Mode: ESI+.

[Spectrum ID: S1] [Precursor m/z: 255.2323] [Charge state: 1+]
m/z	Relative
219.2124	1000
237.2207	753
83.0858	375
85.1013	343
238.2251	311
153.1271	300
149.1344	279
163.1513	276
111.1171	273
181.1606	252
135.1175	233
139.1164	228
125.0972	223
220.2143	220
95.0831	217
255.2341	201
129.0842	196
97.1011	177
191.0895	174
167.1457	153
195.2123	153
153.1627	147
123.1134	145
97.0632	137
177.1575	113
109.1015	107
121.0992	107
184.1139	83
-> Composition C16H31O2+; not identified further. Eluted at 5.7 min.
Peak formulas, by exact mass: 83.0858 = C6H11+ | 85.1013 = C6H13+ | 97.1011 = C7H13+ | 109.1015 = C8H13+ | 111.1171 = C8H15+ | 125.0972 = C8H13O+ | 135.1175 = C10H15+ | 153.1271 = C10H17O+ | 153.1627 = C11H21+ | 195.2123 = C14H27+ loss of C2H4O2 | 219.2124 = C16H27+ loss of 2 H2O | 237.2207 = C16H29O+ loss of H2O | 255.2341 = C16H31O2+ precursor

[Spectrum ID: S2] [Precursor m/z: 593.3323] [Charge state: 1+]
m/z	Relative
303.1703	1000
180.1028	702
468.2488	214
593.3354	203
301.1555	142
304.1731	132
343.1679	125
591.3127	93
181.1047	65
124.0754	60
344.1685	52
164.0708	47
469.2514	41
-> C33H45N4O6+; most likely C33H44N4O6 as [M+H]+. No structure assigned. Likely class: Tetrapyrroles and derivatives. Eluted at 4.7 min.
Chance of each structure for C33H44N4O6 [M+H]+: Urobilinogen, CCC1=C(C)C(Cc2[nH]c(Cc3[nH]c(CC4NC(=O)C(C)=C4CC)c(C)c3CCC(=O)O)c(CCC(=O)O)c2C)NC1=O (0.47) | CCC1=C(C)C(Cc2[nH]c(Cc3[nH]c(CC4NC(=O)C(CC)=C4C)c(C)c3CCC(=O)O)c(CCC(=O)O)c2C)NC1=O (0.14) | not listed (0.39)
Peak formulas, by exact mass: 124.0754 = C7H10NO+ | 164.0708 = C9H10NO2+ | 180.1028 = C10H14NO2+ | 301.1555 = C17H21N2O3+ | 303.1703 = C17H23N2O3+ | 468.2488 = C26H34N3O5+ | 593.3354 = C33H45N4O6+ precursor

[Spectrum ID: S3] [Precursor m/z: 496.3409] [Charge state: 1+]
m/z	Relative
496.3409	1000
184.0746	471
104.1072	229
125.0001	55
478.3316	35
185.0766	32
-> lysophosphatidylcholine; LPC 16:0; C24H50NO7P; [M+H]+. The spectrum gives chain length, not branching or attachment site. Eluted at 6.2 min.
Peak formulas, by exact mass: 104.1072 = C5H14NO+ | 125.0001 = C2H6O4P+ | 478.3316 = C24H49NO6P+ loss of H2O | 496.3409 = C24H51NO7P+ precursor

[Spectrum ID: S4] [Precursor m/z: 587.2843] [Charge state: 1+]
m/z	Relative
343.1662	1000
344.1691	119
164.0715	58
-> C33H39N4O6+; most likely C33H38N4O6 as [M+H]+. No structure assigned. Eluted at 3.6 min.
Chance of each structure for C33H38N4O6 [M+H]+: C=CC1=C(C)C(Cc2[nH]c(C=C3N=C(CC4NC(=O)C(C)=C4C=C)C(C)=C3CCC(=O)O)c(CCC(=O)O)c2C)NC1=O (in silico) (0.13) | not listed (0.87)
Peak formulas, by exact mass: 164.0715 = C9H10NO2+ | 343.1662 = C19H23N2O4+

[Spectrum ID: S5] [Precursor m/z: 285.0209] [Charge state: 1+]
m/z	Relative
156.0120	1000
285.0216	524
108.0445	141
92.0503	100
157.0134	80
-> [M+H]+ of Sulfachloropyridazine (C10H9ClN4O2S); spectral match. Nc1ccc(S(=O)(=O)Nc2ccc(Cl)nn2)cc1 The spectrum does not separate it from Sulfaclozine (Nc1ccc(S(=O)(=O)Nc2cncc(Cl)n2)cc1). Eluted at 2.5 min.
Peak formulas, by exact mass: 92.0503 = C6H6N+ | 108.0445 = C6H6NO+ | 156.0120 = C6H6NO2S+ | 285.0216 = C10H10ClN4O2S+ precursor

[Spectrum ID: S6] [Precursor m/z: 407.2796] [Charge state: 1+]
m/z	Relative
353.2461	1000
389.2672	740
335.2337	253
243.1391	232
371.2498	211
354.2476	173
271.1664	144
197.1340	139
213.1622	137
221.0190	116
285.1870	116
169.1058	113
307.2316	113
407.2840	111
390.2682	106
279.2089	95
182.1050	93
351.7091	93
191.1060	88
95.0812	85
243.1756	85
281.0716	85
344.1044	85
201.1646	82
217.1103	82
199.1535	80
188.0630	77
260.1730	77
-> Composition C24H39O5+; not identified further. Eluted at 4.2 min.
Chance of each structure for C24H38O5 [M+H]+: 3-alpha-7-beta-12-keto, CC(CCC(=O)O)C1CCC2C3C(O)CC4CC(O)CCC4(C)C3CC(=O)C12C (0.07) | CC1CCC(=O)OC2CC3C4C(O)CC5CC(O)CCC5(C)C4CC(O)C3(C)C12 (0.03) | not listed (0.90)
Peak formulas, by exact mass: 191.1060 = C12H15O2+ | 197.1340 = C15H17+ | 201.1646 = C15H21+ | 213.1622 = C16H21+ | 243.1756 = C17H23O+ | 279.2089 = C21H27+ | 353.2461 = C24H33O2+ loss of 3 H2O | 389.2672 = C24H37O4+ loss of H2O | 407.2840 = C24H39O5+ precursor

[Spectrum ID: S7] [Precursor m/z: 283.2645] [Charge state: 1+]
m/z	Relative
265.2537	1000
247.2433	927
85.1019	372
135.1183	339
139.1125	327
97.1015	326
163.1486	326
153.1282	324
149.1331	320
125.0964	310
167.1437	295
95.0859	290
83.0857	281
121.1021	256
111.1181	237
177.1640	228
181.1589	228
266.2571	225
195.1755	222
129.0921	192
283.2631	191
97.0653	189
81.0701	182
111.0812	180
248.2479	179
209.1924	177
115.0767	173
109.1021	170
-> Composition C18H35O2+; not identified further. Eluted at 6.3 min.
Peak formulas, by exact mass: 81.0701 = C6H9+ | 83.0857 = C6H11+ | 85.1019 = C6H13+ | 95.0859 = C7H11+ | 97.0653 = C6H9O+ | 97.1015 = C7H13+ | 109.1021 = C8H13+ | 111.0812 = C7H11O+ | 111.1181 = C8H15+ | 115.0767 = C6H11O2+ | 121.1021 = C9H13+ | 125.0964 = C8H13O+ | 129.0921 = C7H13O2+ | 139.1125 = C9H15O+ | 149.1331 = C11H17+ | 153.1282 = C10H17O+ | 167.1437 = C11H19O+ | 181.1589 = C12H21O+ | 195.1755 = C13H23O+ loss of C5H12O | 247.2433 = C18H31+ loss of 2 H2O | 265.2537 = C18H33O+ loss of H2O | 283.2631 = C18H35O2+ precursor

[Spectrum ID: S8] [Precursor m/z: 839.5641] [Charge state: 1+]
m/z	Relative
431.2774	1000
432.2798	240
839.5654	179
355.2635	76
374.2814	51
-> Composition C48H80NaO10+; not identified further. Eluted at 4.5 min.

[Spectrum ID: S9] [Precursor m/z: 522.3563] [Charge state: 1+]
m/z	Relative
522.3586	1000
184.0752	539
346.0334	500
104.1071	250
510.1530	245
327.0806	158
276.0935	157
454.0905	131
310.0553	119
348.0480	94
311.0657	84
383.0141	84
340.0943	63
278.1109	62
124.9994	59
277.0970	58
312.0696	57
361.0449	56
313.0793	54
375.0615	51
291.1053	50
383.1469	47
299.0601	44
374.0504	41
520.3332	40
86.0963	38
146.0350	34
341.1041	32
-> lysophosphatidylcholine; LPC 18:1; C26H52NO7P; [M+H]+. Double-bond position and branching are not determined. Eluted at 6.4 min.
Peak formulas, by exact mass: 86.0963 = C5H12N+ | 104.1071 = C5H14NO+ | 124.9994 = C2H6O4P+ | 184.0752 = C12H10NO+ | 522.3586 = C26H53NO7P+ precursor

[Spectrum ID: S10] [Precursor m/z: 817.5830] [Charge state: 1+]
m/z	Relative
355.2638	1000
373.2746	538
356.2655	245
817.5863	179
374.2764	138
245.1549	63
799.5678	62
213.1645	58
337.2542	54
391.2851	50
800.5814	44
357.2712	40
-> Composition C48H81O10+; not identified further. Eluted at 4.5 min.
Chance of each structure for C24H40O5 [2M+H]+: cholic acid, CC(CCC(=O)O)C1CCC2C3C(O)CC4CC(O)CCC4(C)C3CC(O)C12C (0.30) | not listed (0.70)
Peak formulas, by exact mass: 213.1645 = C16H21+ | 245.1549 = C16H21O2+ | 337.2542 = C24H33O+ | 355.2638 = C24H35O2+ | 373.2746 = C24H37O3+ | 391.2851 = C24H39O4+ | 799.5678 = C48H79O9+ loss of H2O | 817.5863 = C48H81O10+ precursor

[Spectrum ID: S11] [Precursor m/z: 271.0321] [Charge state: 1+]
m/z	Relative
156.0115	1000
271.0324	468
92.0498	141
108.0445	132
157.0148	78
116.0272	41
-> sulfamethizole, C9H10N4O2S2, [M+H]+, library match (level 2). SMILES Cc1nnc(NS(=O)(=O)c2ccc(N)cc2)s1. Eluted at 2.2 min.
Peak formulas, by exact mass: 92.0498 = C6H6N+ (piece *c1ccc(N)cc1) | 108.0445 = C6H6NO+ | 116.0272 = C3H6N3S+ | 156.0115 = C6H6NO2S+ (piece *S(=O)(=O)c1ccc(N)cc1) | 271.0324 = C9H11N4O2S2+ precursor

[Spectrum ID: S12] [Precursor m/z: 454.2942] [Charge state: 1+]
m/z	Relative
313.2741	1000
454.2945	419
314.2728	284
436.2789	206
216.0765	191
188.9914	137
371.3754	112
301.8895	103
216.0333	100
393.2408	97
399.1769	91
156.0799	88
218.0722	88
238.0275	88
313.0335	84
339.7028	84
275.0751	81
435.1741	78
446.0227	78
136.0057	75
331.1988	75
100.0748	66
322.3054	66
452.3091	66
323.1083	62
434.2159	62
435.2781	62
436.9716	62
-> Lipid: LPE 16:0 (C21H44NO7P, [M+H]+). Branching and the place of the chain on the backbone are not determined. Eluted at 5.9 min.
Peak formulas, by exact mass: 100.0748 = C5H10NO+ | 156.0799 = C11H10N+ | 313.2741 = C19H37O3+ | 393.2408 = C19H38O6P+ loss of C2H7NO | 454.2945 = C21H45NO7P+ precursor

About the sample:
Organism or sample type: Homo sapiens
Mass spectrometer: impact
Extract: ethanol-water (9:1)
Method: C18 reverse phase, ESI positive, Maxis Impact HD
Material: feces
Time: day 12
Clinical group: healthy
Title: Malawi Legume Study
Keywords: Stool, metabolomics
